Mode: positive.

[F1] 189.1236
55.055, 0.15 (C4H7+ (loss of C4H10N2O3)); 70.066, 0.21 (C4H8N+ (loss of C4H9NO3)); 72.081, 1.00 (C4H10N+ (loss of C4H7NO3)); 84.081, 0.50 (C5H10N+ (loss of C3H7NO3)); 86.097, 0.55 (C5H12N+ (loss of C3H5NO3)); 88.076, 0.18 (C4H10NO+ (loss of C4H7NO2)); 100.076, 0.31 (C5H10NO+ (loss of C3H7NO2)); 101.060, 0.30 (C5H9O2+ (loss of C3H8N2O)); 112.076, 0.17 (C6H10NO+ (loss of C2H7NO2)); 118.087, 0.53 (C5H12NO2+ (loss of C3H5NO)); 126.092, 0.27 (C7H12NO+ (loss of CH5NO2)); 128.071, 0.21 (C6H10NO2+ (loss of C2H7NO)); 130.050, 0.21 (C5H8NO3+ (loss of C3H9N)); 130.086, 0.29 (C6H12NO2+ (loss of C2H5NO)); 142.123, 0.15; 143.118, 0.16 (C7H15N2O+ (loss of CH2O2)); 170.118, 0.28; 171.149, 0.14
Identity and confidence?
C8H17N2O3+; most likely C8H16N2O3 as [M+H]+. No structure assigned. Likely class: Carboxylic acids and derivatives. RT 0.4 min.
Ranked candidates for C8H16N2O3 [M+H]+: 6% N-alpha-acetyllysine, CC(=O)NC(CCCCN)C(=O)O; 6% 2-(5-aminopentanoylamino)propanoic acid, CC(NC(=O)CCCCN)C(=O)O; 5% Ala-Val, CC(N)C(=O)NC(C(=O)O)C(C)C; 3% 2-(3-aminopropanoylamino)-3-methylbutanoic acid, CC(C)C(NC(=O)CCN)C(=O)O; 80% none of these

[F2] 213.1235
70.066, 1.00 (C4H8N+ (loss of C6H9NO3)); 72.082, 0.07 (C4H10N+ (loss of C6H7NO3)); 82.066, 0.05 (C5H8N+ (loss of C5H9NO3)); 84.081, 0.21 (C5H10N+ (loss of C5H7NO3)); 86.097, 0.06 (C5H12N+ (loss of C5H5NO3)); 101.060, 0.04; 110.072, 0.10; 116.071, 0.23 (C5H10NO2+ (loss of C5H7NO)); 123.092, 0.06 (C7H11N2+ (loss of C3H6O3)); 125.071, 0.11 (C6H9N2O+ (loss of C4H8O2)); 131.019, 0.07; 166.098, 0.20; 167.101, 0.04; 167.118, 0.04 (C9H15N2O+ (loss of CH2O2)); 194.095, 0.04; 195.113, 0.19 (C10H15N2O2+ (loss of H2O)); 196.061, 0.05; 213.123, 0.61 (C10H17N2O3+ (precursor))
Annotation?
Ion formula C10H17N2O3+; adduct and structure open. Likely class: Carboxylic acids and derivatives. RT 0.4 min.

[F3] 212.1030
70.065, 0.34 (C4H8N+ (loss of C5H6N2O3)); 82.065, 0.08 (C5H8N+ (loss of C4H6N2O3)); 84.081, 0.12 (C5H10N+ (loss of C4H4N2O3)); 87.045, 0.04 (C4H7O2+ (loss of C5H7N3O)); 110.071, 0.05 (C5H8N3+ (loss of C4H6O3)); 116.071, 0.09 (C5H10NO2+ (loss of C4H4N2O)); 120.081, 0.04 (C8H10N+ (loss of CH4N2O3)); 125.071, 0.15 (C6H9N2O+ (loss of C3H5NO2)); 126.055, 0.04 (C6H8NO2+ (loss of C3H6N2O)); 138.102, 0.03 (C7H12N3+ (loss of C2H2O3)); 166.098, 0.54 (C8H12N3O+ (loss of CH2O2)); 167.118, 0.03; 184.109, 0.09 (C8H14N3O2+ (loss of CO)); 194.080, 0.05; 194.095, 0.14; 195.076, 0.05 (C9H11N2O3+ (loss of NH3)); 195.113, 0.15; 212.104, 1.00 (C9H14N3O3+ (precursor))
What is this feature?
Ion formula C9H14N3O3+; adduct and structure open. RT 0.4 min.

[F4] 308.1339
70.066, 0.35 (C4H8N+); 72.081, 0.22 (C4H10N+); 81.034, 0.21 (C5H5O+); 84.081, 0.92 (C5H10N+); 86.097, 0.52 (C5H12N+); 111.044, 0.14 (C6H7O2+ (loss of C6H15NO6)); 122.071, 0.16; 128.107, 0.17 (C7H14NO+ (loss of C5H8O7)); 130.086, 0.29 (C6H12NO2+ (loss of C6H10O6)); 164.107, 0.38 (C10H14NO+ (loss of C2H8O7)); 187.108, 0.17; 210.112, 0.32 (C11H16NO3+ (loss of CH6O5)); 226.107, 0.27 (C11H16NO4+ (loss of CH6O4)); 244.118, 0.90 (C11H18NO5+ (loss of CH2O2 + H2O)); 262.128, 0.46 (C11H20NO6+ (loss of CH2O2)); 272.113, 1.00 (C12H18NO6+ (loss of 2 H2O)); 290.123, 0.84 (C12H20NO7+ (loss of H2O)); 308.135, 0.43 (C12H22NO8+ (precursor))
Best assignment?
C12H22NO8+; most likely C12H21NO8 as [M+H]+. No structure assigned. Likely class: Carboxylic acids and derivatives. RT 0.4 min.
Ranked candidates for C12H21NO8 [M+H]+: 14% CC(C)CC(NC(=O)C1OC(O)C(O)C(O)C1O)C(=O)O (in silico); 3% CCC(C)C(NC(=O)C1OC(O)C(O)C(O)C1O)C(=O)O (in silico); 83% none of these

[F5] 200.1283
70.066, 0.28 (C4H8N+ (loss of C6H10O3)); 72.081, 0.28 (C4H10N+ (loss of C6H8O3)); 84.045, 0.18 (C4H6NO+ (loss of C6H12O2)); 84.081, 0.40 (C5H10N+ (loss of C5H8O3)); 85.029, 0.08 (C4H5O2+ (loss of C6H13NO)); 86.097, 0.45 (C5H12N+ (loss of C5H6O3)); 87.045, 0.14 (C4H7O2+ (loss of C6H11NO)); 98.097, 0.31 (C6H12N+ (loss of C4H6O3)); 114.067, 0.39; 128.107, 0.12 (C7H14NO+ (loss of C3H4O2)); 129.102, 0.09; 154.086, 0.12 (C8H12NO2+ (loss of C2H6O)); 154.098, 0.22; 173.129, 0.07; 181.096, 0.08; 182.093, 0.36; 182.116, 0.11; 200.128, 1.00 (C10H18NO3+ (precursor))
What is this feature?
Ion formula C10H18NO3+; adduct and structure open. RT 0.4 min.

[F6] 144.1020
72.081, 0.04 (C4H10N+ (loss of C3H4O2)); 84.045, 0.04; 84.081, 1.00 (C5H10N+ (loss of C2H4O2)); 85.029, 0.03; 85.085, 0.04; 86.097, 0.05 (C5H12N+ (loss of C2H2O2)); 98.061, 0.10 (C5H8NO+ (loss of C2H6O)); 98.097, 0.07 (C6H12N+ (loss of CH2O2)); 126.055, 0.03; 128.107, 0.05; 144.102, 0.64 (C7H14NO2+ (precursor))
What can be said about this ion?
Ion formula C7H14NO2+; adduct and structure open. RT 0.4 min.

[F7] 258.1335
70.066, 0.25 (C4H8N+ (loss of C8H12O5)); 72.081, 0.12 (C4H10N+ (loss of C8H10O5)); 84.045, 0.13 (C4H6NO+ (loss of C8H14O4)); 84.081, 0.72 (C5H10N+ (loss of C7H10O5)); 86.097, 0.23 (C5H12N+ (loss of C7H8O5)); 89.042, 0.10; 97.029, 0.13 (C5H5O2+ (loss of C7H15NO3)); 104.107, 1.00 (C5H14NO+ (loss of C7H6O4)); 112.040, 0.07 (C5H6NO2+ (loss of C7H14O3)); 125.000, 0.09; 129.102, 0.15; 130.086, 0.11 (C6H12NO2+ (loss of C6H8O3)); 143.058, 0.07; 184.074, 0.07; 210.112, 0.08 (C11H16NO3+ (loss of CH4O2)); 212.128, 0.16 (C11H18NO3+ (loss of CH2O2)); 213.123, 0.22; 258.137, 0.25 (C12H20NO5+ (precursor))
Annotation?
Ion formula C12H20NO5+; adduct and structure open. Another ion of the same compound would help confirm this. RT 0.4 min.

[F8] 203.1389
60.045, 0.04; 70.066, 0.16 (C4H8N+ (loss of C5H11NO3)); 72.081, 0.04; 84.045, 0.06 (C4H6NO+ (loss of C5H13NO2)); 84.081, 0.17 (C5H10N+ (loss of C4H9NO3)); 86.097, 1.00 (C5H12N+ (loss of C4H7NO3)); 100.076, 0.04; 115.087, 0.03; 116.071, 0.14 (C5H10NO2+ (loss of C4H9NO)); 126.055, 0.05 (C6H8NO2+ (loss of C3H11NO)); 126.092, 0.04 (C7H12NO+ (loss of C2H7NO2)); 129.102, 0.06 (C6H13N2O+ (loss of C3H6O2)); 130.086, 0.07 (C6H12NO2+ (loss of C3H7NO)); 140.107, 0.04 (C8H14NO+ (loss of CH5NO2)); 144.102, 0.05 (C7H14NO2+ (loss of C2H5NO)); 157.076, 0.03; 158.118, 0.08 (C8H16NO2+ (loss of CH3NO)); 186.112, 0.05 (C9H16NO3+ (loss of NH3))
What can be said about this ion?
Ion formula C9H19N2O3+; adduct and structure open. Likely class: Carboxylic acids and derivatives. RT 0.4 min.

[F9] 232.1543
70.066, 0.02 (C4H8N+ (loss of C7H14O4)); 72.081, 0.02 (C4H10N+ (loss of C7H12O4)); 74.061, 0.02 (C3H8NO+ (loss of C8H14O3)); 84.081, 0.02 (C5H10N+ (loss of C6H12O4)); 86.097, 0.02 (C5H12N+ (loss of C6H10O4)); 88.113, 0.03 (C5H14N+ (loss of C6H8O4)); 100.076, 0.02 (C5H10NO+ (loss of C6H12O3)); 100.113, 0.10 (C6H14N+ (loss of C5H8O4)); 116.071, 0.03 (C5H10NO2+ (loss of C6H12O2)); 127.039, 0.02 (C6H7O3+ (loss of C5H15NO)); 158.081, 0.03 (C7H12NO3+ (loss of C4H10O)); 170.118, 0.02 (C9H16NO2+ (loss of C2H6O2)); 172.133, 0.03 (C9H18NO2+ (loss of C2H4O2)); 176.092, 0.24 (C7H14NO4+ (loss of C4H8)); 186.112, 0.03 (C9H16NO3+ (loss of C2H6O)); 196.097, 0.02; 214.144, 0.10 (C11H20NO3+ (loss of H2O)); 232.154, 1.00 (C11H22NO4+ (precursor))
What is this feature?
Ion formula C11H22NO4+; adduct and structure open. RT 0.4 min.

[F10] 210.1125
55.055, 0.30 (C4H7+ (loss of C7H9NO3)); 59.050, 0.06 (C3H7O+ (loss of C8H9NO2)); 70.066, 0.10 (C4H8N+ (loss of C7H8O3)); 83.050, 0.16 (C5H7O+ (loss of C6H9NO2)); 84.081, 0.15 (C5H10N+ (loss of C6H6O3)); 89.042, 0.06; 101.060, 0.63 (C5H9O2+ (loss of C6H7NO)); 109.076, 0.20; 110.060, 1.00 (C6H8NO+ (loss of C5H8O2)); 121.065, 0.10 (C8H9O+ (loss of C3H7NO2)); 148.112, 0.04; 181.097, 0.03; 182.081, 0.04; 192.101, 0.03; 210.113, 0.99 (C11H16NO3+ (precursor))
What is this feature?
Ion formula C11H16NO3+; adduct and structure open. RT 0.4 min.

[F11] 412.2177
70.066, 0.23 (C4H8N+); 72.082, 0.05 (C4H10N+); 84.045, 0.04 (C4H6NO+); 84.081, 0.18 (C5H10N+); 85.029, 0.12 (C4H5O2+); 86.097, 0.05 (C5H12N+); 97.029, 0.06 (C5H5O2+); 110.071, 0.08; 116.071, 0.04 (C5H10NO2+); 127.040, 0.06 (C6H7O3+); 130.086, 0.06 (C6H12NO2+); 136.076, 0.12 (C8H10NO+); 176.092, 0.12 (C7H14NO4+); 214.144, 0.15 (C11H20NO3+ (loss of C6H14O7)); 232.154, 1.00 (C11H22NO4+ (loss of C6H12O6)); 233.157, 0.05; 394.207, 0.43 (C17H32NO9+ (loss of H2O)); 412.220, 0.06 (C17H34NO10+ (precursor))
What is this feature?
Best ion formula, uncertain: C17H34NO10+. RT 0.4 min.

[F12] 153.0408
56.966, 0.03; 70.066, 0.01; 84.081, 0.04; 96.081, 0.01; 109.052, 0.01 (C4H5N4+ (loss of CO2)); 110.035, 0.26 (C4H4N3O+ (loss of HNCO)); 110.060, 0.02; 111.045, 0.01; 124.076, 0.02; 125.060, 0.02; 125.071, 0.02; 128.046, 0.10; 130.982, 0.02; 134.061, 0.02; 135.030, 0.03 (C5H3N4O+ (loss of H2O)); 136.014, 0.02; 136.076, 0.01; 153.041, 1.00 (C5H5N4O2+ (precursor))
What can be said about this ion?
C5H5N4O2+; most likely C5H4N4O2 as [M+H]+. No structure assigned. RT 0.5 min.
Ranked candidates for C5H4N4O2 [M+H]+: 28% Oxypurinol, O=c1nc2[nH][nH]cc-2c(=O)[nH]1; 6% 3-hydroxy-7H-purin-6-one, O=c1ncn(O)c2nc[nH]c12; 66% none of these

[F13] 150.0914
56.050, 0.05 (C3H6N+ (loss of C6H6O)); 61.011, 0.02; 79.055, 0.10 (C6H7+ (loss of C3H5NO)); 80.058, 0.02; 91.055, 0.01 (C7H7+ (loss of C2H5NO)); 93.070, 0.02 (C7H9+ (loss of C2H3NO)); 95.050, 0.01 (C6H7O+ (loss of C3H5N)); 102.055, 0.01; 103.055, 0.21 (C8H7+ (loss of CH5NO)); 104.053, 0.03; 104.058, 0.05; 107.050, 0.10 (C7H7O+ (loss of C2H5N)); 108.053, 0.03; 121.065, 0.01 (C8H9O+ (loss of CH3N)); 126.055, 0.01; 131.049, 0.01; 133.032, 0.03; 150.091, 1.00 (C9H12NO+ (precursor))
Annotation?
Ion formula C9H12NO+; adduct and structure open. RT 0.5 min.

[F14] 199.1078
70.066, 0.16 (C4H8N+ (loss of C5H7NO3)); 72.081, 0.77 (C4H10N+ (loss of C5H5NO3)); 81.034, 0.29 (C5H5O+ (loss of C4H10N2O2)); 84.081, 0.25 (C5H10N+ (loss of C4H5NO3)); 86.097, 0.24 (C5H12N+ (loss of C4H3NO3)); 109.076, 0.26 (C6H9N2+ (loss of C3H6O3)); 121.076, 0.33 (C7H9N2+ (loss of C2H6O3)); 133.076, 0.08 (C8H9N2+ (loss of CH6O3)); 135.092, 0.27 (C8H11N2+ (loss of CH2O2 + H2O)); 137.071, 0.09 (C7H9N2O+ (loss of C2H6O2)); 139.087, 0.18 (C7H11N2O+ (loss of C2H4O2)); 145.076, 0.07 (C9H9N2+ (loss of 3 H2O)); 151.087, 0.11 (C8H11N2O+ (loss of CH4O2)); 152.070, 0.07 (C8H10NO2+ (loss of CH5NO)); 163.087, 0.84 (C9H11N2O+ (loss of 2 H2O)); 181.097, 0.61 (C9H13N2O2+ (loss of H2O)); 182.080, 0.08; 199.108, 1.00 (C9H15N2O3+ (precursor))
Which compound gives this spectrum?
Ion formula C9H15N2O3+; adduct and structure open. RT 0.5 min.

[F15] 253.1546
55.055, 0.09 (C4H7+ (loss of C9H14N2O3)); 70.066, 0.14 (C4H8N+ (loss of C9H13NO3)); 72.082, 0.20 (C4H10N+ (loss of C9H11NO3)); 84.081, 0.23 (C5H10N+ (loss of C8H11NO3)); 101.060, 0.14 (C5H9O2+ (loss of C8H12N2O)); 110.072, 0.14; 120.081, 0.16 (C8H10N+ (loss of C5H11NO3)); 123.044, 0.10 (C7H7O2+ (loss of C6H14N2O)); 136.076, 0.22 (C8H10NO+ (loss of C5H11NO2)); 137.046, 0.09; 152.071, 0.11 (C8H10NO2+ (loss of C5H11NO)); 153.102, 0.18 (C8H13N2O+ (loss of C5H8O2)); 156.077, 0.08; 165.055, 0.22 (C9H9O3+ (loss of C4H12N2)); 182.081, 0.26 (C9H12NO3+ (loss of C4H9N)); 234.160, 0.22; 236.128, 0.27 (C13H18NO3+ (loss of NH3)); 253.155, 1.00 (C13H21N2O3+ (precursor))
Annotation?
Best ion formula, uncertain: C13H21N2O3+. RT 0.5 min.

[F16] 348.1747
70.066, 0.42 (C4H8N+); 72.081, 0.42 (C4H10N+); 74.061, 0.20 (C3H8NO+); 84.045, 0.18 (C4H6NO+); 84.081, 0.81 (C5H10N+); 86.097, 1.00 (C5H12N+); 116.071, 0.17 (C5H10NO2+); 129.102, 0.32 (C6H13N2O+); 130.086, 0.27 (C6H12NO2+); 148.061, 0.18 (C5H10NO4+); 173.129, 0.89 (C8H17N2O2+ (loss of C6H9NO5)); 186.112, 0.15 (C9H16NO3+ (loss of C5H10N2O4)); 187.144, 0.28 (C9H19N2O2+ (loss of C5H7NO5)); 201.123, 0.37 (C9H17N2O3+ (loss of C5H9NO4)); 217.082, 0.14 (C8H13N2O5+ (loss of C6H13NO2)); 219.113, 0.19 (C12H15N2O2+ (loss of C2H11NO5)); 229.118, 0.13 (C10H17N2O4+ (loss of C4H9NO3)); 303.171, 0.30
What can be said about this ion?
C14H26N3O7+; most likely C14H25N3O7 as [M+H]+. No structure assigned. Likely class: Polypeptides. RT 0.5 min.
Ranked candidates for C14H25N3O7 [M+H]+: 14% Leu-Ser-Glu, CC(C)CC(N)C(=O)NC(CO)C(=O)NC(CCC(=O)O)C(=O)O; 86% none of these

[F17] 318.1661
70.066, 0.23 (C4H8N+); 72.081, 0.32 (C4H10N+); 84.045, 0.10 (C4H6NO+); 84.081, 0.35 (C5H10N+); 86.097, 1.00 (C5H12N+); 102.055, 0.07 (C4H8NO2+); 110.072, 0.10 (C5H8N3+); 116.071, 0.10 (C5H10NO2+); 129.102, 0.11 (C6H13N2O+ (loss of C7H11NO5)); 130.086, 0.09 (C6H12NO2+ (loss of C7H12N2O4)); 143.118, 0.22 (C7H15N2O+ (loss of C6H9NO5)); 147.113, 0.09 (C6H15N2O2+ (loss of C7H9NO4)); 148.060, 0.09 (C5H10NO4+ (loss of C8H14N2O2)); 157.134, 0.08 (C8H17N2O+ (loss of C5H7NO5)); 173.092, 0.08 (C7H13N2O3+ (loss of C6H11NO3)); 185.165, 0.15 (C10H21N2O+ (loss of C3H3NO5)); 201.124, 0.06 (C9H17N2O3+ (loss of C4H7NO3)); 205.082, 0.20 (C7H13N2O5+ (loss of C6H11NO))
Which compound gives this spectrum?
C13H24N3O6+; most likely C13H23N3O6 as [M+H]+. No structure assigned. Likely class: Polypeptides. RT 0.5 min.

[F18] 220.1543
88.113, 0.07 (C5H14N+ (loss of C5H8O4)); 130.123, 0.05 (C7H16NO+ (loss of C3H6O3)); 142.123, 0.03; 146.081, 0.44 (C6H12NO3+ (loss of C4H10O)); 184.133, 0.04; 202.144, 1.00 (C10H20NO3+ (loss of H2O)); 203.147, 0.05; 220.154, 0.15 (C10H22NO4+ (precursor))
Annotation?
C10H22NO4+; most likely C10H21NO4 as [M+H]+. No structure assigned. RT 0.5 min.

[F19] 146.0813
56.050, 0.05 (C3H6N+ (loss of C3H6O3)); 58.066, 0.04; 72.081, 0.39 (C4H10N+ (loss of C2H2O3)); 75.092, 0.04; 82.066, 0.05 (C5H8N+ (loss of CH2O2 + H2O)); 84.045, 0.21 (C4H6NO+ (loss of C2H6O2)); 84.081, 1.00 (C5H10N+ (loss of CH2O3)); 86.061, 0.04; 87.045, 0.04 (C4H7O2+ (loss of C2H5NO)); 91.055, 0.06; 100.113, 0.39; 112.113, 0.10; 119.049, 0.28; 122.020, 0.07; 129.139, 0.06; 130.050, 0.16 (C5H8NO3+ (loss of CH4)); 130.086, 0.37; 146.081, 0.20 (C6H12NO3+ (precursor))
What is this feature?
C6H12NO3+; most likely C6H11NO3 as [M+H]+. No structure assigned. RT 0.5 min.

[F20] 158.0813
70.066, 0.06 (C4H8N+ (loss of C3H4O3)); 72.081, 0.06 (C4H10N+ (loss of C3H2O3)); 84.045, 0.24 (C4H6NO+ (loss of C3H6O2)); 84.081, 0.04 (C5H10N+ (loss of C2H2O3)); 86.097, 0.42 (C5H12N+ (loss of C2O3)); 87.100, 0.03; 97.008, 0.05; 98.061, 0.16 (C5H8NO+ (loss of C2H4O2)); 106.992, 0.04; 112.022, 0.11; 112.076, 0.82 (C6H10NO+ (loss of CH2O2)); 112.112, 0.24; 113.030, 0.12; 125.003, 0.13; 130.087, 0.05 (C6H12NO2+ (loss of CO)); 140.071, 0.13 (C7H10NO2+ (loss of H2O)); 142.123, 0.03; 158.081, 1.00 (C7H12NO3+ (precursor))
Annotation?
Ion formula C7H12NO3+; adduct and structure open. Likely class: Carboxylic acids and derivatives. RT 0.5 min.
Ranked candidates: 10% 2-(ethylamino)pentanedioic acid, CCNC(CCC(=O)O)C(=O)O as [M+H-H2O]+; 6% 1-ethyl-5-oxopyrrolidine-2-carboxylic acid, CCN1C(=O)CCC1C(=O)O as [M+H]+; 84% none of these

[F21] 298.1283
70.066, 0.22 (C4H8N+); 84.081, 0.28 (C5H10N+); 91.055, 0.16 (C7H7+); 120.081, 0.72 (C8H10N+ (loss of C6H10O6)); 129.102, 0.12; 130.065, 0.12 (C9H8N+ (loss of C5H12O6)); 131.058, 0.24; 132.081, 0.28 (C9H10N+ (loss of C5H10O6)); 144.081, 0.14 (C10H10N+ (loss of C4H10O6)); 156.081, 0.12 (C11H10N+ (loss of C3H10O6)); 166.086, 0.14 (C9H12NO2+ (loss of C5H8O4)); 178.086, 0.12 (C10H12NO2+ (loss of C4H8O4)); 198.091, 0.13 (C13H12NO+ (loss of CH8O5)); 216.102, 0.17 (C13H14NO2+ (loss of CH6O4)); 234.112, 1.00 (C13H16NO3+ (loss of CH2O2 + H2O)); 252.123, 0.18 (C13H18NO4+ (loss of CH2O2)); 262.107, 0.70 (C14H16NO4+ (loss of 2 H2O)); 280.118, 0.90 (C14H18NO5+ (loss of H2O))
Which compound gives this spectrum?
C14H20NO6+; most likely C14H19NO6 as [M+H]+. No structure assigned. Likely class: Carboxylic acids and derivatives. RT 0.5 min.
Ranked candidates for C14H19NO6 [M+H]+: 24% O=C(O)C(Cc1ccccc1)NCC1(O)OCC(O)C1O; 19% O=C(O)C(Cc1ccccc1)NCC(=O)C(O)C(O)CO; 57% none of these

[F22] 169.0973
56.050, 0.04 (C3H6N+ (loss of C5H7NO2)); 70.066, 0.08 (C4H8N+ (loss of C4H5NO2)); 84.081, 0.09 (C5H10N+ (loss of C3H3NO2)); 109.076, 0.62 (C6H9N2+ (loss of C2H4O2)); 120.081, 0.24; 121.076, 0.13 (C7H9N2+ (loss of CH4O2)); 121.084, 0.10; 122.088, 0.17; 123.092, 0.04; 124.076, 0.04 (C7H10NO+ (loss of CH3NO)); 125.071, 0.17 (C6H9N2O+ (loss of C2H4O)); 126.055, 0.09 (C6H8NO2+ (loss of C2H5N)); 133.076, 0.11 (C8H9N2+ (loss of 2 H2O)); 139.087, 0.09 (C7H11N2O+ (loss of CH2O)); 140.034, 0.04; 151.087, 0.78 (C8H11N2O+ (loss of H2O)); 152.071, 0.04 (C8H10NO2+ (loss of NH3)); 169.097, 1.00 (C8H13N2O2+ (precursor))
Identity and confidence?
C8H13N2O2+; most likely C8H12N2O2 as [M+H]+. No structure assigned. RT 0.5 min.

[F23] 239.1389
70.066, 0.18 (C4H8N+ (loss of C8H11NO3)); 72.081, 0.13 (C4H10N+ (loss of C8H9NO3)); 84.081, 0.46 (C5H10N+ (loss of C7H9NO3)); 86.097, 0.10 (C5H12N+ (loss of C7H7NO3)); 101.060, 0.14 (C5H9O2+ (loss of C7H10N2O)); 120.081, 0.13 (C8H10N+ (loss of C4H9NO3)); 122.060, 0.09 (C7H8NO+ (loss of C5H11NO2)); 129.102, 0.08 (C6H13N2O+ (loss of C6H6O2)); 130.086, 0.13 (C6H12NO2+ (loss of C6H7NO)); 136.076, 0.12 (C8H10NO+ (loss of C4H9NO2)); 138.091, 0.08 (C8H12NO+ (loss of C4H7NO2)); 140.034, 0.13 (C6H6NO3+ (loss of C6H13N)); 148.112, 0.12 (C10H14N+ (loss of C2H5NO3)); 175.123, 0.18 (C11H15N2+ (loss of CH2O2 + H2O)); 192.102, 0.08 (C11H14NO2+ (loss of CH5NO)); 195.113, 0.15 (C10H15N2O2+ (loss of C2H4O)); 211.145, 0.13 (C11H19N2O2+ (loss of CO)); 239.139, 1.00 (C12H19N2O3+ (precursor))
Best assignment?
Ion formula C12H19N2O3+; adduct and structure open. RT 0.5 min.
Ranked candidates for C12H18N2O3 [M+H]+: 5% 6-amino-2-(4-hydroxyanilino)hexanoic acid, NCCCCC(Nc1ccc(O)cc1)C(=O)O; 4% NC(CCCCNc1ccc(O)cc1)C(=O)O (in silico); 3% NC(CCCCNC(=O)C1C=CC=C1)C(=O)O (in silico); 88% none of these

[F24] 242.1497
70.066, 0.07 (C4H8N+ (loss of C7H12N2O3)); 83.061, 1.00 (C4H7N2+ (loss of C7H13NO3)); 84.045, 0.30 (C4H6NO+ (loss of C7H14N2O2)); 84.081, 0.06 (C5H10N+ (loss of C6H10N2O3)); 86.097, 0.46 (C5H12N+ (loss of C6H8N2O3)); 114.055, 0.05 (C5H8NO2+ (loss of C6H12N2O)); 129.066, 0.09 (C5H9N2O2+ (loss of C6H11NO)); 129.102, 0.03; 132.102, 0.25 (C6H14NO2+ (loss of C5H6N2O)); 180.102, 0.13 (C10H14NO2+ (loss of CH6N2O)); 196.145, 0.27 (C10H18N3O+ (loss of CH2O2)); 197.129, 0.26 (C10H17N2O2+ (loss of CH3NO)); 224.091, 0.25; 225.159, 0.04; 242.150, 0.76 (C11H20N3O3+ (precursor))
Which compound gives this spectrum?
Ion formula C11H20N3O3+; adduct and structure open. Likely class: Carboxylic acids and derivatives. RT 0.6 min.
Ranked candidates: 8% Gln-Leu, CC(C)CC(NC(=O)C(N)CCC(N)=O)C(=O)O as [M+H-H2O]+; 6% CC(C)CC1NC(=O)C(CCC(N)=O)NC1=O as [M+H]+; 3% Gln-Ile, CCC(C)C(NC(=O)C(N)CCC(N)=O)C(=O)O as [M+H-H2O]+; 83% none of these

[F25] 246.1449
70.066, 0.46 (C4H8N+ (loss of C6H12N2O4)); 72.081, 0.43 (C4H10N+ (loss of C6H10N2O4)); 84.081, 0.55 (C5H10N+ (loss of C5H10N2O4)); 86.097, 0.90 (C5H12N+ (loss of C5H8N2O4)); 87.056, 0.35 (C3H7N2O+ (loss of C7H13NO3)); 104.053, 0.58; 116.071, 1.00 (C5H10NO2+ (loss of C5H10N2O2)); 129.102, 0.28 (C6H13N2O+ (loss of C4H7NO3)); 130.086, 0.26 (C6H12NO2+ (loss of C4H8N2O2)); 132.102, 0.28 (C6H14NO2+ (loss of C4H6N2O2)); 141.102, 0.44 (C7H13N2O+ (loss of C3H7NO3)); 147.113, 0.33 (C6H15N2O2+ (loss of C4H5NO2)); 166.086, 0.63 (C9H12NO2+ (loss of CH8N2O2)); 187.107, 0.44 (C8H15N2O3+ (loss of C2H5NO)); 200.126, 0.38; 201.123, 0.28 (C9H17N2O3+ (loss of CH3NO)); 212.092, 0.50; 228.123, 0.25
Best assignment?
C10H20N3O4+; most likely C10H19N3O4 as [M+H]+. No structure assigned. Likely class: Carboxylic acids and derivatives. RT 0.6 min.
Ranked candidates for C10H19N3O4 [M+H]+: 7% Asparaginyl-Isoleucine, CCC(C)C(NC(=O)C(N)CC(N)=O)C(=O)O; 5% Asn-Leu, CC(C)CC(NC(=O)C(N)CC(N)=O)C(=O)O; 88% none of these

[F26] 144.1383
56.050, 0.09 (C3H6N+ (loss of C5H12O)); 69.071, 0.04 (C5H9+ (loss of C3H9NO)); 70.066, 0.20 (C4H8N+ (loss of C4H10O)); 71.086, 0.29 (C5H11+ (loss of C3H7NO)); 72.082, 0.05 (C4H10N+ (loss of C4H8O)); 74.061, 0.74 (C3H8NO+ (loss of C5H10)); 75.056, 0.04; 84.045, 0.08; 84.081, 0.13 (C5H10N+ (loss of C3H8O)); 84.960, 0.08; 85.029, 0.05; 86.097, 0.81 (C5H12N+ (loss of C3H6O)); 87.100, 0.10; 88.076, 0.38 (C4H10NO+ (loss of C4H8)); 98.061, 0.05; 103.055, 0.06; 122.019, 0.33; 144.138, 1.00 (C8H18NO+ (precursor))
Best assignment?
C8H18NO+; most likely C8H17NO as [M+H]+. No structure assigned. RT 0.6 min.

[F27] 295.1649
55.055, 0.07 (C4H7+); 60.081, 0.05 (C3H10N+); 70.066, 0.16 (C4H8N+); 72.081, 0.14 (C4H10N+); 84.045, 0.07 (C4H6NO+); 84.081, 0.47 (C5H10N+); 86.097, 0.24 (C5H12N+); 96.045, 0.04 (C5H6NO+ (loss of C10H17NO3)); 101.060, 0.11 (C5H9O2+ (loss of C10H14N2O2)); 120.081, 0.77 (C8H10N+ (loss of C7H13NO4)); 129.102, 0.10 (C6H13N2O+ (loss of C9H10O3)); 130.087, 0.25 (C6H12NO2+ (loss of C9H11NO2)); 147.113, 0.07 (C6H15N2O2+ (loss of C9H8O2)); 148.060, 0.08 (C5H10NO4+ (loss of C10H13N)); 177.103, 0.08 (C10H13N2O+ (loss of C5H10O3)); 195.113, 0.04 (C10H15N2O2+ (loss of C5H8O2)); 277.154, 0.06 (C15H21N2O3+ (loss of H2O)); 295.165, 1.00 (C15H23N2O4+ (precursor))
Best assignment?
C15H23N2O4+; most likely C15H22N2O4 as [M+H]+. No structure assigned. RT 0.6 min.
Ranked candidates for C15H22N2O4 [M+H]+: 12% NCCCCC(NC(Cc1ccccc1)C(=O)O)C(=O)O; 88% none of these

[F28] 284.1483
70.066, 0.14 (C4H8N+); 72.082, 0.05 (C4H10N+); 84.081, 0.27 (C5H10N+); 86.097, 0.08 (C5H12N+ (loss of C9H10O5)); 105.070, 0.38 (C8H9+ (loss of C6H13NO5)); 110.072, 0.07; 122.097, 0.03; 130.086, 0.07 (C6H12NO2+ (loss of C8H10O3)); 134.097, 0.29 (C9H12N+ (loss of C5H10O5)); 203.082, 0.10; 221.092, 0.14; 248.128, 0.11 (C14H18NO3+ (loss of 2 H2O)); 249.087, 0.18; 266.139, 1.00 (C14H20NO4+ (loss of H2O)); 267.097, 0.04; 267.141, 0.08; 267.171, 0.04; 284.152, 0.07 (C14H22NO5+ (precursor))
What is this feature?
C14H22NO5+; most likely C14H21NO5 as [M+H]+. No structure assigned. RT 0.6 min.

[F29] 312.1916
70.066, 1.00 (C4H8N+); 72.081, 0.07 (C4H10N+); 81.034, 0.05; 84.081, 0.26 (C5H10N+); 86.097, 0.09 (C5H12N+); 98.061, 0.06 (C5H8NO+); 110.072, 0.04 (C5H8N3+); 116.070, 0.05 (C5H10NO2+ (loss of C10H16N2O2)); 126.055, 0.09 (C6H8NO2+ (loss of C9H18N2O2)); 130.086, 0.06 (C6H12NO2+ (loss of C9H14N2O2)); 178.086, 0.06 (C10H12NO2+ (loss of C5H14N2O2)); 195.113, 0.04 (C10H15N2O2+ (loss of C5H11NO2)); 206.081, 0.05; 213.124, 0.07 (C10H17N2O3+ (loss of C5H9NO)); 215.139, 0.75 (C10H19N2O3+ (loss of C5H7NO)); 216.143, 0.05; 295.129, 0.06; 312.193, 0.39 (C15H26N3O4+ (precursor))
Best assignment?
Level 3: related to the [M+H]+ ion of prolylprolyllysine, NCCCCC(NC(=O)C1CCCN1C(=O)C1CCCN1)C(=O)O, with -CH3N (-29.0265 Da). (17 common, 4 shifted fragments) So [M+H]+ of C15H25N3O4. Treat the relationship as a lead only. RT 0.6 min.

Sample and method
Organism or sample type: Rattus norvegicus
Acquired on: Q Exactive
Study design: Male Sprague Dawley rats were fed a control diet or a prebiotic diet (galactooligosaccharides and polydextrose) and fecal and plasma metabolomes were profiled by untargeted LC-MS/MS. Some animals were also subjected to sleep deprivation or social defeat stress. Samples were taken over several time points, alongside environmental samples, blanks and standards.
Time: time point 1
Strain: Sprague Dawley
Treatment: prebiotic diet (GOS and polydextrose)
Extract: methanol-water methanol-water (1:1)
Latitude and longitude as deposited: 42.06 N, 87.67 W
Method: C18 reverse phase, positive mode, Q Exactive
Material: feces
Title: ONR Primary - Stool and Plasma
Accession: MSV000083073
